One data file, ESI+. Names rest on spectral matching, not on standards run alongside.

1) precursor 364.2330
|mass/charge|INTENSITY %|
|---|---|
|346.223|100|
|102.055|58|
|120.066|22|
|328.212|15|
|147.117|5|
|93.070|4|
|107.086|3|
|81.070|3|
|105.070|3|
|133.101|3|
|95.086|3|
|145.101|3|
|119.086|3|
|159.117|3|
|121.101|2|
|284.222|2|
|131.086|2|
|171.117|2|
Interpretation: Best ion formula, uncertain: C17H34NO7+. tR 3.2 min.
Peak assignments: 346.223: C17H32NO6+ | 328.212: C17H30NO5+ | 147.117: C11H15+ | 120.066: C4H10NO3+ | 102.055: C4H8NO2+

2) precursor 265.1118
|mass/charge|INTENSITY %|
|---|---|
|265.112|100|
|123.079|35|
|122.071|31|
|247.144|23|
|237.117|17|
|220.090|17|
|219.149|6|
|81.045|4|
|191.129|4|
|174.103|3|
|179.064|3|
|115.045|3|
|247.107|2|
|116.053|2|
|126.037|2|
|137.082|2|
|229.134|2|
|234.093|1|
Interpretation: Ion formula C12H17N4OS+; adduct and structure open. tR 3.2 min.
Peak assignments: 265.112: precursor | 237.117: C11H17N4S+ | 220.090: C11H14N3S+ | 191.129: C10H15N4+ | 179.064: C9H11N2S+ | 174.103: C10H12N3+ | 137.082: C6H9N4+ | 126.037: C6H8NS+ | 122.071: C6H8N3+ | 116.053: C5H10NS+ | 81.045: C4H5N2+

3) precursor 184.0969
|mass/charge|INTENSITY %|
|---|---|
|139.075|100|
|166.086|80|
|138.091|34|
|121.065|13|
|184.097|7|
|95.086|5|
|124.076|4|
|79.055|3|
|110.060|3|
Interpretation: Ion formula C9H14NO3+; adduct and structure open. tR 3.3 min.
Peak assignments: 184.097: precursor | 166.086: C9H12NO2+ | 139.075: C8H11O2+ | 138.091: C8H12NO+ | 121.065: C8H9O+ | 95.086: C7H11+
Ranked candidates for C9H13NO3 [M+H]+: 3-carbamoylbicyclo[2.2.1]heptane-2-carboxylic acid, NC(=O)C1C2CCC(C2)C1C(=O)O 19% | 2-(hex-5-ynoylamino)propanoic acid, C#CCCCC(=O)NC(C)C(=O)O 3% | none of these 78%

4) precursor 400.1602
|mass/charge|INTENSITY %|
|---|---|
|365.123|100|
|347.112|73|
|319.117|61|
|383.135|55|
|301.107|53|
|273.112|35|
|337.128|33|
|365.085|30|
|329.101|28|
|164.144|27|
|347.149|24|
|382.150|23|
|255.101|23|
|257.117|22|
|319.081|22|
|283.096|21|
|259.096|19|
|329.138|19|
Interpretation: Ion formula C18H26NO9+; adduct and structure open. tR 3.3 min.
Peak assignments: 383.135: C18H23O9+ | 382.150: C18H24NO8+ | 365.123: C18H21O8+ | 347.112: C18H19O7+ | 337.128: C17H21O7+ | 319.117: C17H19O6+ | 319.081: C16H15O7+ | 301.107: C17H17O5+ | 283.096: C17H15O4+ | 273.112: C16H17O4+ | 259.096: C15H15O4+ | 257.117: C16H17O3+ | 255.101: C16H15O3+ | 164.144: C11H18N+

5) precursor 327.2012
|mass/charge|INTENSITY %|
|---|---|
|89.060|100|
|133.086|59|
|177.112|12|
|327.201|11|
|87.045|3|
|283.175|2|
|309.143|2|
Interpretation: Ion formula C14H31O8+; adduct and structure open. tR 3.3 min.
Peak assignments: 327.201: precursor | 177.112: C8H17O4+ | 133.086: C6H13O3+ | 89.060: C4H9O2+

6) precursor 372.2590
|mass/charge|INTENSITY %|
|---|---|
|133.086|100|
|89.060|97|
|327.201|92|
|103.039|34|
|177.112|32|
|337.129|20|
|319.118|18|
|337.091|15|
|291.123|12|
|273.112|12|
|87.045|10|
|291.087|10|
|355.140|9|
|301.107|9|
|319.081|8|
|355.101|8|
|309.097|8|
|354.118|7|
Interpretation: C16H38NO8+; most likely C16H34O8 as [M+NH4]+. No structure assigned. Likely class: Organooxygen compounds. tR 3.4 min.
Peak assignments: 327.201: C14H31O8+ | 177.112: C8H17O4+ | 133.086: C6H13O3+ | 103.039: C4H7O3+ | 89.060: C4H9O2+ | 87.045: C4H7O2+
Ranked candidates for C16H34O8 [M+NH4]+: CCOCCOCCOCCOCCOCCOCCOCCO 20% | none of these 80%

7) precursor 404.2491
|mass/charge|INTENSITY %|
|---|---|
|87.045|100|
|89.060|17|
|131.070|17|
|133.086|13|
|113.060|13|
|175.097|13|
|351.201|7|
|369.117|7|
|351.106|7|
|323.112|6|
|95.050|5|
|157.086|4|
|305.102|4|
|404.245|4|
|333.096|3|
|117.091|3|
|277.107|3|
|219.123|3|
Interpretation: Ion formula C16H38NO10+; adduct and structure open. This ion alone may not settle the call. tR 3.4 min.
Peak assignments: 404.245: precursor | 175.097: C8H15O4+ | 157.086: C8H13O3+ | 133.086: C6H13O3+ | 131.070: C6H11O3+ | 113.060: C6H9O2+ | 95.050: C6H7O+ | 89.060: C4H9O2+ | 87.045: C4H7O2+

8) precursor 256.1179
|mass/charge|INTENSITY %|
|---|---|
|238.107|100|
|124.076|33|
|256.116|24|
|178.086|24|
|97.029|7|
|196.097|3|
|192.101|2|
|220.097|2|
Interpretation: C12H18NO5+; most likely C12H17NO5 as [M+H]+. No structure assigned. tR 3.4 min.
Peak assignments: 256.116: precursor | 238.107: C12H16NO4+ | 178.086: C10H12NO2+ | 124.076: C7H10NO+ | 97.029: C5H5O2+
Ranked candidates for C12H17NO5 [M+H]+: Rubrobramide, CC(C)CC12NC(=O)C3(O)C(=O)CC(C)(OC13)O2 23% | CCC(C)C12NC(=O)C3(O)C(=O)CC(C)(OC31)O2 4% | COC(=O)CCC1C(=O)NC2(C)OC(=O)CC12C 4% | none of these 69%

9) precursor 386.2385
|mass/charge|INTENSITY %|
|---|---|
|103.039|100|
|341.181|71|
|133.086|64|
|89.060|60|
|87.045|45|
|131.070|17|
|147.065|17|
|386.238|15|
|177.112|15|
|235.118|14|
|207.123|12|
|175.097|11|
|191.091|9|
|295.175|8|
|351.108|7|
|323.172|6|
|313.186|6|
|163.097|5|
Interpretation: C16H36NO9+; most likely C16H32O9 as [M+NH4]+. No structure assigned. tR 3.4 min.
Peak assignments: 386.238: precursor | 341.181: C14H29O9+ | 313.186: C13H29O8+ | 295.175: C13H27O7+ | 207.123: C9H19O5+ | 191.091: C8H15O5+ | 177.112: C8H17O4+ | 175.097: C8H15O4+ | 163.097: C7H15O4+ | 147.065: C6H11O4+ | 133.086: C6H13O3+ | 131.070: C6H11O3+ | 103.039: C4H7O3+ | 89.060: C4H9O2+ | 87.045: C4H7O2+
Ranked candidates for C16H32O9 [M+NH4]+: CCOC(=O)COCCOCCOCCOCCOCCOCCO 14% | none of these 86%

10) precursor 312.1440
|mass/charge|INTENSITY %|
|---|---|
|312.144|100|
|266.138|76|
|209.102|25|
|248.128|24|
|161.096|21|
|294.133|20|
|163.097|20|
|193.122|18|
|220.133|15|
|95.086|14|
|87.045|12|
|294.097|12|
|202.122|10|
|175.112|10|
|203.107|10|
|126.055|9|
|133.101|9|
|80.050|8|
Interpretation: [M+H]+ of C15H21NO6. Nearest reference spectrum 3-Pyrrolidineacetic acid, 2-carboxy-4-[(1Z,3E,5R)-5-carboxy-1-methyl-1,3-hexadien-1-yl]-, (2S,3S,4S)-, CC(=CC=CC(C)C(=O)O)C1CNC(C(=O)O)C1CC(=O)O; the fit is partial, so an isomer is as likely. Compound class: Carboxylic acids and derivatives. tR 3.4 min.
Peak assignments: 312.144: precursor | 294.133: C15H20NO5+ | 266.138: C14H20NO4+ | 248.128: C14H18NO3+ | 220.133: C13H18NO2+ | 203.107: C13H15O2+ | 202.122: C13H16NO+ | 193.122: C12H17O2+ | 175.112: C12H15O+ | 161.096: C11H13O+ | 133.101: C10H13+ | 126.055: C6H8NO2+ | 95.086: C7H11+ | 80.050: C5H6N+

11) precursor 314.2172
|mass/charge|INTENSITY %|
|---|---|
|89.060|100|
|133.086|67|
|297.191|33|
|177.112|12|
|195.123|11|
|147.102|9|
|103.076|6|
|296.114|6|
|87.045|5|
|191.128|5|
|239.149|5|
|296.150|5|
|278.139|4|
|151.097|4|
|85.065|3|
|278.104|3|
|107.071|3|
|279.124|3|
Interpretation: C13H32NO7+; most likely C13H28O7 as [M+NH4]+. No structure assigned. tR 3.5 min.
Peak assignments: 297.191: C13H29O7+ | 239.149: C10H23O6+ | 195.123: C8H19O5+ | 147.102: C7H15O3+ | 133.086: C6H13O3+ | 103.076: C5H11O2+ | 89.060: C4H9O2+ | 87.045: C4H7O2+

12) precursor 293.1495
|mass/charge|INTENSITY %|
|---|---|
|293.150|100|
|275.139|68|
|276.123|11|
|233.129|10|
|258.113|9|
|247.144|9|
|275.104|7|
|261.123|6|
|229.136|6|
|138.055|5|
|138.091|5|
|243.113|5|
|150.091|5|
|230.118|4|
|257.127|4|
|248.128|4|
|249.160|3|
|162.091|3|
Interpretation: Ion formula C15H21N2O4+; adduct and structure open. tR 3.5 min.
Peak assignments: 293.150: precursor | 275.139: C15H19N2O3+ | 261.123: C14H17N2O3+ | 258.113: C15H16NO3+ | 249.160: C14H21N2O2+ | 248.128: C14H18NO3+ | 247.144: C14H19N2O2+ | 243.113: C14H15N2O2+ | 233.129: C13H17N2O2+ | 230.118: C14H16NO2+ | 162.091: C10H12NO+ | 150.091: C9H12NO+ | 138.091: C8H12NO+ | 138.055: C7H8NO2+

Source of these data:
Study organism: Bacillariophyta
MS platform: Q Exactive
Preparation in this study: Culture extracts concentrated by PPL solid-phase extraction; analysed on a Q Exactive LC-MS.
Sample metadata: extract: PPL solid-phase extraction
Title: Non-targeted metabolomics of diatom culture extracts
